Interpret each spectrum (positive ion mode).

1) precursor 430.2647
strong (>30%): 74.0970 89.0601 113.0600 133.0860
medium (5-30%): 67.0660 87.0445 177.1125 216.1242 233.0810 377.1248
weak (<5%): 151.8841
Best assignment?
The ion is C18H40NO10+. (p = 0.97). Elutes at 3.6 min.
Peak formulas, by exact mass: m/z 87.0445 C4H7O2+ | m/z 89.0601 C4H9O2+ | m/z 113.0600 C6H9O2+ | m/z 133.0860 C6H13O3+ | m/z 177.1125 C8H17O4+ | m/z 216.1242 C10H18NO4+ | m/z 233.0810 C13H13O4+

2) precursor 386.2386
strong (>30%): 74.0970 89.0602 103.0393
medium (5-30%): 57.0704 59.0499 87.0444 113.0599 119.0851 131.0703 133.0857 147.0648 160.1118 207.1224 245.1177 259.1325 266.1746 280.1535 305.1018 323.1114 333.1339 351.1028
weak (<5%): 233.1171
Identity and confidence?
The ion is C16H36NO9+. (p = 0.92). Elutes at 3.6 min.
Peak formulas, by exact mass: m/z 57.0704 C4H9+ | m/z 59.0499 C3H7O+ | m/z 87.0444 C4H7O2+ | m/z 89.0602 C4H9O2+ | m/z 103.0393 C4H7O3+ | m/z 113.0599 C6H9O2+ | m/z 119.0851 C9H11+ | m/z 131.0703 C6H11O3+ | m/z 133.0857 C6H13O3+ | m/z 147.0648 C6H11O4+ | m/z 160.1118 C11H14N+ | m/z 207.1224 C9H19O5+ | m/z 266.1746 C15H24NO3+

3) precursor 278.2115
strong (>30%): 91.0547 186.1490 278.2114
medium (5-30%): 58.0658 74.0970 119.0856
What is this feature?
The ion is C17H28NO2+. (p = 0.99). Elutes at 3.7 min.
Peak formulas, by exact mass: m/z 58.0658 C3H8N+ | m/z 74.0970 C4H12N+ | m/z 91.0547 C7H7+ | m/z 119.0856 C9H11+ | m/z 186.1490 C10H20NO2+ (loss of C7H8) | m/z 278.2114 precursor
Possible structures for C17H28NO2 [M]+ (probability): C[N+](C)(CCCCCCCC(=O)O)Cc1ccccc1 (in silico), p=0.17 | something else, p=0.83

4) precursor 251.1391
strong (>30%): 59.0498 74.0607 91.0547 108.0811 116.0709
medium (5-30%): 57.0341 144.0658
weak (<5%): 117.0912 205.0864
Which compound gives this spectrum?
[M+H]+ of C13H18N2O3: Lacosamide, COCC(NC(C)=O)C(=O)NCc1ccccc1. Class: Carboxylic acids and derivatives. (p = 0.99). Elutes at 3.7 min.
Peak formulas, by exact mass: m/z 57.0341 C3H5O+ | m/z 59.0498 C3H7O+ | m/z 74.0607 C3H8NO+ | m/z 91.0547 C7H7+ benzyl/tropylium | m/z 108.0811 C7H10N+ | m/z 116.0709 C5H10NO2+ | m/z 117.0912 C6H13O2+ | m/z 144.0658 C6H10NO3+ | m/z 205.0864 C12H13O3+ (loss of CH6N2)
Possible structures for C13H18N2O3 [M+H]+ (probability): Lacosamide, COCC(NC(C)=O)C(=O)NCc1ccccc1, p=0.99 | something else, p=0.01

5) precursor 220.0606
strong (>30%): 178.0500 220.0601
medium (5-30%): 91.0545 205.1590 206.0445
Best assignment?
C11H10NO4+; most likely C11H9NO4 as [M+H]+. No structure assigned. (p = 0.96). Elutes at 3.7 min.
Peak formulas, by exact mass: m/z 91.0545 C7H7+ | m/z 178.0500 C9H8NO3+ (loss of C2H2O) | m/z 206.0445 C10H8NO4+ (loss of CH2) | m/z 220.0601 precursor

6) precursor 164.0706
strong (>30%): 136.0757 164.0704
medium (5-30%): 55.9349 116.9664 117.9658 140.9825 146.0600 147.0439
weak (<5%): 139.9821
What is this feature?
The ion is C9H10NO2+. (p = 1.00). Elutes at 3.7 min.
Peak formulas, by exact mass: m/z 136.0757 C8H10NO+ (loss of CO) | m/z 146.0600 C9H8NO+ (loss of H2O) | m/z 147.0439 C9H7O2+ (loss of NH3) | m/z 164.0704 precursor

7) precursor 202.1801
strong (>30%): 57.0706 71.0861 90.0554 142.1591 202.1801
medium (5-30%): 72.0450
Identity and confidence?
C11H24NO2+; most likely C11H23NO2 as [M+H]+. No structure assigned. Class: Carboxylic acids and derivatives. (p = 0.99). Elutes at 3.7 min.
Peak formulas, by exact mass: m/z 57.0706 C4H9+ | m/z 71.0861 C5H11+ | m/z 72.0450 C3H6NO+ | m/z 90.0554 C3H8NO2+ | m/z 142.1591 C9H20N+ (loss of C2H4O2) | m/z 202.1801 precursor

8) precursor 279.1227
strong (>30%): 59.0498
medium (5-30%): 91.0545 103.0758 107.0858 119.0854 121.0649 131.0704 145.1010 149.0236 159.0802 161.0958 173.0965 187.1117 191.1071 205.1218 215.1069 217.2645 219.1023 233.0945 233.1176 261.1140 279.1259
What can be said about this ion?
C15H19O5+; most likely C15H18O5 as [M+H]+. No structure assigned. (p = 0.92). Elutes at 3.7 min.
Peak formulas, by exact mass: m/z 59.0498 C3H7O+ | m/z 91.0545 C7H7+ | m/z 103.0758 C5H11O2+ | m/z 107.0858 C8H11+ | m/z 119.0854 C9H11+ | m/z 121.0649 C8H9O+ | m/z 131.0704 C6H11O3+ | m/z 145.1010 C11H13+ | m/z 149.0236 C8H5O3+ | m/z 159.0802 C11H11O+ | m/z 161.0958 C11H13O+ | m/z 173.0965 C12H13O+ | m/z 187.1117 C13H15O+ (loss of C2H4O4) | m/z 191.1071 C12H15O2+ (loss of C3H4O3) | m/z 205.1218 C13H17O2+ (loss of C2H2O3) | m/z 215.1069 C14H15O2+ (loss of CH2O2 + H2O) | m/z 219.1023 C13H15O3+ (loss of C2H4O2) | m/z 233.1176 C14H17O3+ (loss of CH2O2) | m/z 279.1259 precursor
Possible structures for C15H18O5 [M+H]+ (probability): CC1C(O)C2OC2C2=CC(=O)C3(CC21C)OC3(C)C=O, p=0.07 | CC1C(=O)OC2C1CCC1(C)C3OC3C(=O)C3(C)OC231, p=0.04 | something else, p=0.89

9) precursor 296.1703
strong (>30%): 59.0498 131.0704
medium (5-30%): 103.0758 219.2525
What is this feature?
C12H26NO7+; most likely C12H22O7 as [M+NH4]+. No structure assigned. Class: Carboxylic acids and derivatives. (p = 0.92). Elutes at 3.7 min.
Peak formulas, by exact mass: m/z 59.0498 C3H7O+ | m/z 103.0758 C5H11O2+ | m/z 131.0704 C6H11O3+

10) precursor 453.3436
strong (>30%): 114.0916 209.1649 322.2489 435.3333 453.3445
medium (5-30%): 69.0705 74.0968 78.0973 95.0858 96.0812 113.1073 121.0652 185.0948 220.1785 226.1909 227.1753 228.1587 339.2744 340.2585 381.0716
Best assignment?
The ion is C24H45N4O4+. Class: Lactams. (p = 0.99). Elutes at 3.8 min.
Peak formulas, by exact mass: m/z 69.0705 C5H9+ | m/z 74.0968 C4H12N+ | m/z 95.0858 C7H11+ | m/z 96.0812 C6H10N+ | m/z 113.1073 C6H13N2+ | m/z 114.0916 C6H12NO+ | m/z 121.0652 C8H9O+ | m/z 209.1649 C12H21N2O+ | m/z 226.1909 C12H24N3O+ | m/z 227.1753 C12H23N2O2+ | m/z 322.2489 C18H32N3O2+ | m/z 435.3333 C24H43N4O3+ (loss of H2O) | m/z 453.3445 precursor

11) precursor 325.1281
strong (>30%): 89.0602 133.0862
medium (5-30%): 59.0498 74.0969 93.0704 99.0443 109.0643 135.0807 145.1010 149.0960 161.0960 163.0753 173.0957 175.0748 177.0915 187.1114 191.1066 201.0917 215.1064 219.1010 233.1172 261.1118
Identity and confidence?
C16H21O7+; most likely C16H20O7 as [M+H]+. No structure assigned. (p = 0.95). Elutes at 3.8 min.
Peak formulas, by exact mass: m/z 59.0498 C3H7O+ | m/z 89.0602 C4H9O2+ | m/z 93.0704 C7H9+ | m/z 99.0443 C5H7O2+ | m/z 109.0643 C7H9O+ | m/z 133.0862 C6H13O3+ | m/z 135.0807 C9H11O+ | m/z 145.1010 C11H13+ | m/z 149.0960 C10H13O+ | m/z 161.0960 C11H13O+ | m/z 163.0753 C10H11O2+ | m/z 173.0957 C12H13O+ | m/z 175.0748 C11H11O2+ | m/z 177.0915 C11H13O2+ | m/z 187.1114 C13H15O+ | m/z 191.1066 C12H15O2+ | m/z 201.0917 C13H13O2+ | m/z 215.1064 C14H15O2+ | m/z 219.1010 C13H15O3+ | m/z 233.1172 C14H17O3+ (loss of C2H4O4) | m/z 261.1118 C15H17O4+ (loss of CH2O2 + H2O)
Possible structures for C16H20O7 [M+H]+ (probability): CC(C)(O)C1C2C(=O)OC1C1(C)OC(=O)C34OC3CC2(O)C14C, p=0.07 | C=C(C)C1C2OC3CC(O)(C1C(=O)OC)C1(C)C2OC(=O)C31O, p=0.06 | something else, p=0.87

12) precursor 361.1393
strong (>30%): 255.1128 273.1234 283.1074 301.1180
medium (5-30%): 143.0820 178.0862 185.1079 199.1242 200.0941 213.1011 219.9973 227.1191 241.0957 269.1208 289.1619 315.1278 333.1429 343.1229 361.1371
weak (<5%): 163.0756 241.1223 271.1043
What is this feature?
C18H21N2O6+; most likely C18H20N2O6 as [M+H]+. No structure assigned. (p = 0.93). Elutes at 3.8 min.
Peak formulas, by exact mass: m/z 143.0820 C6H11N2O2+ | m/z 163.0756 C10H11O2+ | m/z 178.0862 C10H12NO2+ | m/z 185.1079 C12H13N2+ | m/z 199.1242 C13H15N2+ | m/z 200.0941 C12H12N2O+• | m/z 227.1191 C14H15N2O+ | m/z 241.1223 C16H17O2+ | m/z 255.1128 C15H15N2O2+ | m/z 273.1234 C15H17N2O3+ (loss of C3H4O3) | m/z 283.1074 C16H15N2O3+ (loss of C2H6O3) | m/z 301.1180 C16H17N2O4+ (loss of C2H4O2) | m/z 361.1371 precursor
Possible structures for C18H20N2O6 [M+H]+ (probability): CC1=C(CCC(=O)O)C(=Cc2[nH]c(C=O)c(C)c2CCC(=O)O)NC1=O (in silico), p=0.09 | Cc1c(-c2[nH]c(C=O)c(CCC(=O)O)c2C)[nH]c(C=O)c1CCC(=O)O (in silico), p=0.03 | Cc1c(C=O)[nH]c(-c2[nH]c(C=O)c(C)c2CCC(=O)O)c1CCC(=O)O (in silico), p=0.03 | something else, p=0.85

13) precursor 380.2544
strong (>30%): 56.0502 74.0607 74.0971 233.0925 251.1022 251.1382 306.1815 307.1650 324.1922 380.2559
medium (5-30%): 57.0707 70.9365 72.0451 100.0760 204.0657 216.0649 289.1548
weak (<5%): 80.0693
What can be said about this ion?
[M+H]+ of C20H33N3O4: Celiprolol, CCN(CC)C(=O)Nc1ccc(OCC(O)CNC(C)(C)C)c(C(C)=O)c1. Class: Organooxygen compounds. (p = 0.95). Elutes at 3.8 min.
Peak formulas, by exact mass: m/z 56.0502 C3H6N+ | m/z 57.0707 C4H9+ | m/z 72.0451 C3H6NO+ | m/z 74.0607 C3H8NO+ | m/z 74.0971 C4H12N+ | m/z 100.0760 C5H10NO+ | m/z 204.0657 C11H10NO3+ | m/z 251.1022 C12H15N2O4+ | m/z 306.1815 C16H24N3O3+ (loss of C4H10O) | m/z 307.1650 C16H23N2O4+ (loss of C4H11N) | m/z 324.1922 C16H26N3O4+ (loss of C4H8) | m/z 380.2559 precursor
Possible structures for C20H33N3O4 [M+H]+ (probability): Celiprolol, CCN(CC)C(=O)Nc1ccc(OCC(O)CNC(C)(C)C)c(C(C)=O)c1, p=0.95 | something else, p=0.05

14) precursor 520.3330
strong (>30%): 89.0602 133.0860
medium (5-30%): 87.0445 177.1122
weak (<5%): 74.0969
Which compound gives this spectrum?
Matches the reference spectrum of undecaethylene glycol. Formula C22H46O12, ion [M+NH4]+, structure OCCOCCOCCOCCOCCOCCOCCOCCOCCOCCOCCO. Class: Organic oxygen compounds / Organooxygen compounds. Elutes at 3.8 min.
Peak formulas, by exact mass: m/z 87.0445 C4H7O2+ | m/z 89.0602 C4H9O2+ | m/z 133.0860 C6H13O3+ | m/z 177.1122 C8H17O4+

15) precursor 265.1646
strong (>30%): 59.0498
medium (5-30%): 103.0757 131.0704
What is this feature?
C12H25O6+; most likely C12H24O6 as [M+H]+. No structure assigned. (p = 0.98). Elutes at 3.8 min.
Peak formulas, by exact mass: m/z 59.0498 C3H7O+ | m/z 103.0757 C5H11O2+ | m/z 131.0704 C6H11O3+
Possible structures for C12H24O6 [M+H]+ (probability): CC(O)COC(C)COC(C)COC(C)C(=O)O (in silico), p=0.16 | 2-[2-(2-hydroxypropoxy)propoxy]propyl 2-hydroxypropanoate, CC(O)COC(C)COC(C)COC(=O)C(C)O, p=0.11 | CC(CO)OCC(C)OCC(C)OCC(O)C=O, p=0.03 | something else, p=0.70

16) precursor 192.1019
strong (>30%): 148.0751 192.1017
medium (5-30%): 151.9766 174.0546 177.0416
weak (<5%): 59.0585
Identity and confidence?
The ion is C11H14NO2+. (p = 0.97). Elutes at 3.9 min.
Peak formulas, by exact mass: m/z 148.0751 C9H10NO+ (loss of C2H4O) | m/z 192.1017 precursor

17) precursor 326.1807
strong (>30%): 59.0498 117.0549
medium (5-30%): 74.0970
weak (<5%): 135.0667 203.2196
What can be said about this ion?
C13H28NO8+; most likely C13H24O8 as [M+NH4]+. No structure assigned. (p = 0.93). Elutes at 3.9 min.
Peak formulas, by exact mass: m/z 59.0498 C3H7O+ | m/z 117.0549 C5H9O3+

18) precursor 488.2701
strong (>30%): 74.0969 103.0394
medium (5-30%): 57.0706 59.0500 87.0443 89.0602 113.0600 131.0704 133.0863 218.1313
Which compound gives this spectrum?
The ion is C20H42NO12+. Class: Carboxylic acids and derivatives. (p = 0.97). Elutes at 3.9 min.
Peak formulas, by exact mass: m/z 57.0706 C4H9+ | m/z 59.0500 C3H7O+ | m/z 87.0443 C4H7O2+ | m/z 89.0602 C4H9O2+ | m/z 103.0394 C4H7O3+ | m/z 113.0600 C6H9O2+ | m/z 131.0704 C6H11O3+ | m/z 133.0863 C6H13O3+ | m/z 218.1313 C14H18O2+•

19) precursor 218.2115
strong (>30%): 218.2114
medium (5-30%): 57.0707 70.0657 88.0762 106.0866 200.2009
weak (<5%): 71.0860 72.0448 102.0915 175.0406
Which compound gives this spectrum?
C12H28NO2+; most likely C12H27NO2 as [M+H]+. No structure assigned. Class: Organonitrogen compounds. (p = 0.90). Elutes at 4.0 min.
Peak formulas, by exact mass: m/z 57.0707 C4H9+ | m/z 70.0657 C4H8N+ | m/z 71.0860 C5H11+ | m/z 72.0448 C3H6NO+ | m/z 88.0762 C4H10NO+ | m/z 102.0915 C5H12NO+ | m/z 106.0866 C4H12NO2+ | m/z 200.2009 C12H26NO+ (loss of H2O) | m/z 218.2114 precursor
Possible structures (probability): 2-[2-hydroxyethyl(octyl)amino]ethanol, CCCCCCCCN(CCO)CCO as [M+H]+, p=0.30 | Dodecanoic acid, CCCCCCCCCCCC(=O)O as [M+NH4]+, p=0.07 | something else, p=0.63

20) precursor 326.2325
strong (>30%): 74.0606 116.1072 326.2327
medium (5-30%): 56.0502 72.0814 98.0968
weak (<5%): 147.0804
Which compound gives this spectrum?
Bisoprolol, C18H31NO4, [M+H]+, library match (level 2). SMILES CC(C)NCC(O)COc1ccc(COCCOC(C)C)cc1. Compound class: Benzenoids / Benzene and substituted derivatives. Elutes at 4.0 min.
Peak formulas, by exact mass: m/z 56.0502 C3H6N+ | m/z 72.0814 C4H10N+ | m/z 74.0606 C3H8NO+ | m/z 98.0968 C6H12N+ | m/z 116.1072 C6H14NO+ | m/z 147.0804 C10H11O+ | m/z 326.2327 precursor

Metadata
Source given for the study: environmental samples
Acquired on: Q Exactive HF
Preparation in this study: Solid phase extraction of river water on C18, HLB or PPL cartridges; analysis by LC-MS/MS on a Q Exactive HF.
Run details: extract: PPL solid phase extraction; material: river water dissolved organic matter
Title: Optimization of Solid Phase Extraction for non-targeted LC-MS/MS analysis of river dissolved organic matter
